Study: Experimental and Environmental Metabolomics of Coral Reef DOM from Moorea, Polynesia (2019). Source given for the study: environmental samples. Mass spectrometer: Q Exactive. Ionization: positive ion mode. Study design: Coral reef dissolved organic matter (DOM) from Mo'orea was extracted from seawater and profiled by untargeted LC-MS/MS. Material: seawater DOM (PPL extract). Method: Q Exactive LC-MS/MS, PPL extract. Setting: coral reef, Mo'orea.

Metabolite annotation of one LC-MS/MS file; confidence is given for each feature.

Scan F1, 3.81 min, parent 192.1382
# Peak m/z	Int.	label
192.138	100	precursor
119.049	99	C8H7O+ (loss of C4H11N)
100.076	5	C5H10NO+ (loss of C7H8)
128.019	5
109.065	3
174.091	2
91.054	2
174.127	2
102.055	2
150.091	2
146.060	1
99.044	1
164.107	1
157.089	1
Annotation?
Ion formula C12H18NO+; adduct and structure open. Confidence 1.00.

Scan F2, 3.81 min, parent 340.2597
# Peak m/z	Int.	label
322.249	100	C18H32N3O2+ (loss of H2O)
340.260	92	precursor
209.165	49	C12H21N2O+
227.176	22	C12H23N2O2+
114.091	20	C6H12NO+
96.081	20	C6H10N+
113.107	10	C6H13N2+
226.192	6	C12H24N3O+
228.160	2
102.055	2
208.181	1
79.055	1
Best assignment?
Ion formula C18H34N3O3+; adduct and structure open. Confidence 0.99.

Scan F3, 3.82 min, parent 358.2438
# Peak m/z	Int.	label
89.060	100	C4H9O2+
133.086	60	C6H13O3+
177.112	23	C8H17O4+
341.218	20	C15H33O8+ (loss of NH3)
87.044	12	C4H7O2+
283.175	7	C12H27O7+ (loss of C3H9NO)
79.054	5	C6H7+
131.070	4	C6H11O3+
103.075	3
341.262	3
323.113	3
147.102	3
358.240	2	precursor
323.207	2
What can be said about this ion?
Ion C15H36NO8+, likely [M+NH4]+ of C15H32O8; structure open. Class: Organooxygen compounds. Confidence 0.98.
Ranked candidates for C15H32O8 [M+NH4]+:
  COCCOCCOCCOCCOCCOCCOCCO (30%)
  OCCCOCCOCCOCCOCCOCCOCCO (19%)
  CC(O)COCCOCCOCCOCCOCCOCCO (17%)
  CC(CO)OCCOCCOCCOCCOCCOCCO (in silico) (3%)
  other (31%)

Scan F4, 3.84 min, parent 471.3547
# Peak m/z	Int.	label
471.355	100	precursor
100.112	23	C6H14N+
210.149	17	C12H20NO2+
209.165	12	C12H21N2O+
228.160	9	C12H22NO3+
453.344	8	C24H45N4O4+ (loss of H2O)
114.092	7	C6H12NO+
227.176	6	C12H23N2O2+
245.187	5	C12H25N2O3+
358.271	5
182.154	4	C11H20NO+
341.245	2
128.071	2	C6H10NO2+
435.331	2
Which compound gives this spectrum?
Ion C24H47N4O5+, likely [M+H]+ of C24H46N4O5; structure open. Confidence 0.97.

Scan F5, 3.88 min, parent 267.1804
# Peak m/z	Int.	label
99.081	100	C6H11O+
143.107	88	C8H15O2+
81.070	59	C6H9+
89.060	43	C4H9O2+
267.178	39	precursor
87.044	34	C4H7O2+
250.107	14
107.070	13	C4H11O3+
187.133	12	C10H19O3+ (loss of C2H8O3)
83.086	12	C6H11+
131.107	10	C7H15O2+
204.139	9
205.144	9	C10H21O4+ (loss of C2H6O2)
249.170	9	C12H25O5+ (loss of H2O)
What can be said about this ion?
Ion C12H27O6+, likely [M+H]+ of C12H26O6; structure open. Confidence 0.98.

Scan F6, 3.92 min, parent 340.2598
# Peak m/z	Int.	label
340.260	100	precursor
322.249	73	C18H32N3O2+ (loss of H2O)
209.165	28	C12H21N2O+
114.092	16	C6H12NO+
102.055	15	C4H8NO2+
96.081	12	C6H10N+
227.176	12	C12H23N2O2+
100.112	9	C6H14N+
213.196	9	C12H25N2O+
323.153	6
226.192	6	C12H24N3O+
113.107	5	C6H13N2+
305.139	5
323.114	4
What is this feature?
Ion formula C18H34N3O3+; adduct and structure open. Class: Lactams. Confidence 0.98.

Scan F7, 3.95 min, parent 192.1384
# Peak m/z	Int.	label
119.049	100	C8H7O+ (loss of C4H11N)
192.138	100	precursor
128.019	6
100.076	6	C5H10NO+ (loss of C7H8)
146.060	5
91.054	3
99.044	3
174.092	2
109.065	2
164.107	2
What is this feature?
Ion formula C12H18NO+; adduct and structure open. Confidence 1.00.

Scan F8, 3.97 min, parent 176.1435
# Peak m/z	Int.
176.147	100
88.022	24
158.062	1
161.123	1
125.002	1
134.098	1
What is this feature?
No confident match or formula.

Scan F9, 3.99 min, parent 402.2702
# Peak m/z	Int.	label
89.060	100	C4H9O2+
133.086	73	C6H13O3+
87.044	16	C4H7O2+
177.112	16	C8H17O4+
385.244	15	C17H37O9+ (loss of NH3)
367.140	9
349.129	9
327.202	7	C14H31O8+ (loss of C3H9NO)
385.153	6
303.123	6
321.134	5
131.070	5	C6H11O3+
103.075	5	C5H11O2+
283.175	4	C12H27O7+
Annotation?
Ion C17H40NO9+, likely [M+NH4]+ of C17H36O9; structure open. Confidence 0.98.

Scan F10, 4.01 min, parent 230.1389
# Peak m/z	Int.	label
195.102	100	C11H15O3+ (loss of H2O + NH3)
213.112	54	C11H17O4+ (loss of NH3)
99.044	48	C5H7O2+
177.091	31	C11H13O2+ (loss of 2 H2O + NH3)
97.065	24	C6H9O+
149.096	18	C10H13O+ (loss of CH7NO3)
135.080	9	C9H11O+ (loss of C2H9NO3)
153.091	8	C9H13O2+ (loss of C2H7NO2)
230.138	8	precursor
155.070	8	C8H11O3+ (loss of C3H9NO)
107.086	7	C8H11+
167.107	5	C10H15O2+ (loss of CH5NO2)
109.065	5	C7H9O+
130.122	4
Which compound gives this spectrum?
Ion formula C11H20NO4+; adduct and structure open. Confidence 1.00.

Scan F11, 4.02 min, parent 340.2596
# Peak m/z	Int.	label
340.260	100	precursor
102.055	45	C4H8NO2+
322.249	29	C18H32N3O2+ (loss of H2O)
114.091	12	C6H12NO+
120.066	10	C4H10NO3+
213.196	9	C12H25N2O+
100.112	9	C6H14N+
107.049	8	C7H7O+
209.165	6	C12H21N2O+
96.081	5	C6H10N+
188.092	4
236.092	4
228.160	4	C12H22NO3+
196.170	4	C12H22NO+
What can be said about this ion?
Best ion formula, uncertain: C18H34N3O3+. Confidence 0.83.

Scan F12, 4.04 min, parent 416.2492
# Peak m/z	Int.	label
99.044	100	C5H7O2+
117.055	31	C5H9O3+
89.060	21	C4H9O2+
133.086	9	C6H13O3+
161.081	9	C7H13O4+
103.039	8	C4H7O3+
363.145	6
381.156	6
345.134	4
381.110	4
335.149	4
202.108	4
399.224	4
177.112	4
Identity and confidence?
Ion C17H38NO10+, likely [M+NH4]+ of C17H34O10; structure open. Confidence 0.97.

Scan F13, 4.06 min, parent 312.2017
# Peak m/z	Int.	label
87.044	100	C4H7O2+
175.097	26
312.202	14	precursor
131.070	7	C6H11O3+
263.149	6	C12H23O6+ (loss of CH7NO)
89.060	5	C4H9O2+
280.176	5	C12H26NO6+ (loss of CH4O)
103.039	4
157.086	3
101.060	2
295.154	2
295.119	2
133.086	2
113.060	1
Identity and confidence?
Ion C13H30NO7+, likely [M+NH4]+ of C13H26O7; structure open. Confidence 0.98.
Ranked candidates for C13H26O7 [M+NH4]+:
  COCCOCCOCCOCCOCCOC(C)=O (18%)
  2-methoxy-1,4,7,10,13,16-hexaoxacyclooctadecane, COC1COCCOCCOCCOCCOCCO1 (7%)
  COCCOCCOCCOCCOCCOCC=O (3%)
  other (72%)

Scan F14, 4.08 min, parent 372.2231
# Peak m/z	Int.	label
117.055	100	C5H9O3+
89.060	54	C4H9O2+
133.086	40	C6H13O3+
114.092	16
355.197	13	C15H31O9+ (loss of NH3)
161.081	12	C7H13O4+
242.175	12	C13H24NO3+
177.112	11	C8H17O4+
327.202	10	C14H31O8+ (loss of CH3NO)
337.128	9
259.202	8
100.112	6
227.176	6
355.138	5
Identity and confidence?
Ion formula C15H34NO9+; adduct and structure open. Confidence 1.00.

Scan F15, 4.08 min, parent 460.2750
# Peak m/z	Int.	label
103.039	100	C4H7O3+
99.044	26	C5H7O2+
89.060	16	C4H9O2+
133.086	11	C6H13O3+
87.044	11	C4H7O2+
147.065	10	C6H11O4+
103.075	10	C5H11O2+
235.118	6	C10H19O6+
117.055	5	C5H9O3+
131.070	5	C6H11O3+
191.092	4	C8H15O5+
207.123	3
397.208	3
147.102	3
Annotation?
Ion C19H42NO11+, likely [M+NH4]+ of C19H38O11; structure open. Confidence 0.93.
Ranked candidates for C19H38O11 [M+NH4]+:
  O=C(O)CCOCCOCCOCCOCCOCCOCCOCCOCCO (9%)
  COC(=O)COCCOCCOCCOCCOCCOCCOCCOCCO (4%)
  other (87%)

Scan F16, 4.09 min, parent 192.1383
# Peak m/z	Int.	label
119.049	100	C8H7O+ (loss of C4H11N)
192.138	96	precursor
116.071	51
91.054	7	C7H7+
146.060	7
128.019	6
100.076	5	C5H10NO+ (loss of C7H8)
174.091	5
109.065	3
163.064	2
131.086	2
105.070	2
164.107	1
132.081	1
Annotation?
Ion formula C12H18NO+; adduct and structure open. Class: Benzene and substituted derivatives. Confidence 1.00.

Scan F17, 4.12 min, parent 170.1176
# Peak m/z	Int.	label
97.101	100	C7H13+ (loss of C2H3NO2)
107.086	97	C8H11+ (loss of CH5NO2)
125.096	96	C8H13O+ (loss of CH3NO)
170.118	67	precursor
83.086	57	C6H11+ (loss of C3H5NO2)
124.112	52	C8H14N+ (loss of CH2O2)
79.054	44	C6H7+ (loss of C3H9NO2)
135.080	44	C9H11O+ (loss of H2O + NH3)
142.123	32	C8H16NO+ (loss of CO)
93.070	21	C7H9+ (loss of C2H7NO2)
153.091	19	C9H13O2+ (loss of NH3)
152.107	17	C9H14NO+ (loss of H2O)
81.070	14	C6H9+ (loss of C3H7NO2)
86.060	13	C4H8NO+ (loss of C5H8O)
What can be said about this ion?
Ion formula C9H16NO2+; adduct and structure open. Confidence 1.00.

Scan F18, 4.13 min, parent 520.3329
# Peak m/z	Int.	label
89.060	100	C4H9O2+ (*CCOCCO)
133.086	66	C6H13O3+ (*CCOCCOCCO)
177.112	17	C8H17O4+ (*CCOCCOCCOCCO)
503.307	11	C22H47O12+ (loss of NH3)
87.044	10	C4H7O2+
131.070	4	C6H11O3+
99.044	4
221.139	2	C10H21O5+ (*CCOCCOCCOCCOCCO)
283.176	2
175.097	2	C8H15O4+
117.091	1
459.279	1
210.110	1
107.071	1
Identity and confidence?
[M+NH4]+, C22H46O12, OCCOCCOCCOCCOCCOCCOCCOCCOCCOCCOCCO, undecaethylene glycol [level 2]

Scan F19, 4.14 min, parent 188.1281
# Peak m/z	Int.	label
170.118	100	C9H16NO2+ (loss of H2O)
125.096	37	C8H13O+ (loss of CH5NO2)
107.086	33	C8H11+ (loss of CH7NO3)
135.080	25	C9H11O+ (loss of 2 H2O + NH3)
97.101	25	C7H13+ (loss of C2H5NO3)
153.091	21	C9H13O2+ (loss of H2O + NH3)
142.123	20	C8H16NO+ (loss of CH2O2)
152.107	15	C9H14NO+ (loss of 2 H2O)
124.112	14	C8H14N+ (loss of CH2O2 + H2O)
83.086	10	C6H11+
79.054	7	C6H7+
93.070	5	C7H9+ (loss of C2H9NO3)
171.102	5	C9H15O3+ (loss of NH3)
111.080	4
What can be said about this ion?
Ion C9H18NO3+, likely [M+H]+ of C9H17NO3; structure open. Confidence 0.98.
Ranked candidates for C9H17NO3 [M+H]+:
  9-amino-9-oxononanoic acid, NC(=O)CCCCCCCC(=O)O (33%)
  8-amino-7-oxononanoic acid, CC(N)C(=O)CCCCCC(=O)O (7%)
  8-amino-2-methyl-8-oxooctanoic acid, CC(CCCCCC(N)=O)C(=O)O (5%)
  other (55%)

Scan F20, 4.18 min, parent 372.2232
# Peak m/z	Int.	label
117.055	100	C5H9O3+
89.060	37	C4H9O2+
242.175	31	C13H24NO3+
114.091	29
133.086	28	C6H13O3+
259.202	22
355.196	11	C15H31O9+ (loss of NH3)
161.081	11	C7H13O4+
355.260	11
146.118	10
227.176	9
177.112	6	C8H17O4+
96.081	5
129.091	5	C7H13O2+
Identity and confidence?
Ion formula C15H34NO9+; adduct and structure open. Confidence 0.99.

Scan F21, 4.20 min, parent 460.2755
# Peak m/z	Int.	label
99.044	100	C5H7O2+
117.055	23	C5H9O3+
89.060	22	C4H9O2+
133.086	16	C6H13O3+
161.081	8	C7H13O4+
103.039	7	C4H7O3+
443.250	4	C19H39O11+ (loss of NH3)
239.149	4
205.107	4
87.044	3
177.113	3
283.175	3
195.123	3
249.134	2
Which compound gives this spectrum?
Ion C19H42NO11+, likely [M+NH4]+ of C19H38O11; structure open. Confidence 0.95.
Ranked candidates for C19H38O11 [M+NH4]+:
  O=C(O)CCOCCOCCOCCOCCOCCOCCOCCOCCO (20%)
  O=C(CCOCCOCCOCCOCCO)OCCOCCOCCOCCO (in silico) (15%)
  other (65%)

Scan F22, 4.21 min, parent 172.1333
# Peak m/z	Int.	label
109.101	100	C8H13+ (loss of CH5NO2)
155.107	19	C9H15O2+ (loss of NH3)
119.086	9	C9H11+ (loss of 2 H2O + NH3)
95.086	7	C7H11+ (loss of C2H7NO2)
137.096	7	C9H13O+ (loss of H2O + NH3)
83.086	5	C6H11+ (loss of C3H7NO2)
81.070	5	C6H9+ (loss of C3H9NO2)
111.081	4
172.133	4	precursor
91.054	3
93.070	3
85.065	2
148.977	2
130.967	2
Identity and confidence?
Ion C9H18NO2+, likely [M+NH4]+ of C9H14O2; structure open. Confidence 0.83.

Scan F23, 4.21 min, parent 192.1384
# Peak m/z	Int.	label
192.138	100	precursor
119.049	93	C8H7O+ (loss of C4H11N)
128.019	6
100.076	5	C5H10NO+ (loss of C7H8)
174.091	4
116.071	3
91.054	3
109.065	2
105.070	2
150.091	1
146.060	1
Best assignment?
Ion formula C12H18NO+; adduct and structure open. Class: Benzene and substituted derivatives. Confidence 1.00.

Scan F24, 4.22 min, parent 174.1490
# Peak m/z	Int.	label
139.112	100	C9H15O+ (loss of H2O + NH3)
121.101	66	C9H13+ (loss of 2 H2O + NH3)
97.101	47	C7H13+ (loss of C2H7NO2)
81.070	41	C6H9+ (loss of C3H11NO2)
93.070	35	C7H9+ (loss of C2H11NO2)
97.065	24	C6H9O+ (loss of C3H11NO)
156.138	24	C9H18NO+ (loss of H2O)
95.086	21	C7H11+ (loss of C2H9NO2)
111.117	19	C8H15+ (loss of CH5NO2)
100.076	14	C5H10NO+ (loss of C4H10O)
79.054	11	C6H7+ (loss of C3H13NO2)
83.049	11	C5H7O+ (loss of C4H13NO)
86.060	10	C4H8NO+ (loss of C5H12O)
114.128	6	C7H16N+ (loss of C2H4O2)
What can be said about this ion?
Ion formula C9H20NO2+; adduct and structure open. Confidence 1.00.

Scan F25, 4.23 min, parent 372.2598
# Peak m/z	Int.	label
89.060	100	C4H9O2+
133.086	85	C6H13O3+
355.233	42	C16H35O8+ (loss of NH3)
117.055	21	C5H9O3+
337.129	20
99.081	16	C6H11O+
177.112	14	C8H17O4+
114.092	13
239.149	12	C10H23O6+
319.118	12
355.140	11
87.044	10	C4H7O2+
242.175	8	C13H24NO3+
337.166	7
What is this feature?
Ion C16H38NO8+, likely [M+NH4]+ of C16H34O8; structure open. Confidence 0.97.

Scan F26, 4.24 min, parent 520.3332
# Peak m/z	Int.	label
89.060	100	C4H9O2+ (*CCOCCO)
133.086	70	C6H13O3+ (*CCOCCOCCO)
177.112	17	C8H17O4+ (*CCOCCOCCOCCO)
503.307	11	C22H47O12+ (loss of NH3)
87.044	10	C4H7O2+
131.070	4	C6H11O3+
221.139	3	C10H21O5+ (*CCOCCOCCOCCOCCO)
283.176	2
175.097	2	C8H15O4+
117.091	1
107.070	1
459.281	1
327.202	1
Which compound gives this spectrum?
undecaethylene glycol, C22H46O12, [M+NH4]+, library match (level 2). SMILES OCCOCCOCCOCCOCCOCCOCCOCCOCCOCCOCCO

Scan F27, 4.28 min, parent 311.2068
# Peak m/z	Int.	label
143.107	100	C8H15O2+
99.081	68	C6H11O+
81.070	58	C6H9+
89.060	49	C4H9O2+
133.086	35	C6H13O3+
311.205	27	precursor
87.044	26	C4H7O2+
294.133	19
193.132	18
83.086	14	C6H11+
293.149	13
151.097	11	C6H15O4+
275.128	10
249.170	10	C12H25O5+ (loss of C2H6O2)
Annotation?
Ion C14H31O7+, likely [M+H]+ of C14H30O7; structure open. Confidence 0.97.

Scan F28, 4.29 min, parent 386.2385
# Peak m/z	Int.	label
117.055	100	C5H9O3+
103.039	37	C4H7O3+
161.081	11	C7H13O4+
127.075	9	C7H11O2+
87.044	9	C4H7O2+
103.075	7	C5H11O2+
89.060	5	C4H9O2+
147.065	4	C6H11O4+
133.086	4
99.044	3
249.134	3
369.175	3
147.102	2
311.171	2
What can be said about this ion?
Ion C16H36NO9+, likely [M+NH4]+ of C16H32O9; structure open. Confidence 0.96.

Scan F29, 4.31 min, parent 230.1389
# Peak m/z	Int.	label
195.102	100	C11H15O3+ (loss of H2O + NH3)
213.112	74	C11H17O4+ (loss of NH3)
99.044	48	C5H7O2+
177.091	28	C11H13O2+ (loss of 2 H2O + NH3)
97.065	25	C6H9O+
155.071	17	C8H11O3+ (loss of C3H9NO)
149.096	17	C10H13O+ (loss of CH7NO3)
153.091	7	C9H13O2+ (loss of C2H7NO2)
135.081	7	C9H11O+ (loss of C2H9NO3)
107.086	5	C8H11+
230.137	4	precursor
109.065	4	C7H9O+
198.112	4	C10H16NO3+ (loss of CH4O)
130.123	4
Which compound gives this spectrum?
Ion formula C11H20NO4+; adduct and structure open. Class: Lactones. Confidence 1.00.

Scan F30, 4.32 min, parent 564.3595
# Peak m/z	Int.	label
89.060	100	C4H9O2+ (*CCOCCO)
133.086	66	C6H13O3+ (*CCOCCOCCO)
177.112	17	C8H17O4+ (*CCOCCOCCOCCO)
87.044	14	C4H7O2+
547.334	8	C24H51O13+ (loss of NH3)
99.044	5
131.070	5	C6H11O3+
221.139	3	C10H21O5+ (*CCOCCOCCOCCOCCO)
117.091	2	C6H13O2+
175.097	2	C8H15O4+
115.056	1
107.070	1
283.175	1
327.202	1
Identity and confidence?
Level 2: dodecaethylene glycol | C24H50O13 | [M+NH4]+ | OCCOCCOCCOCCOCCOCCOCCOCCOCCOCCOCCOCCO Regioisomers cannot be ruled out by MS2.
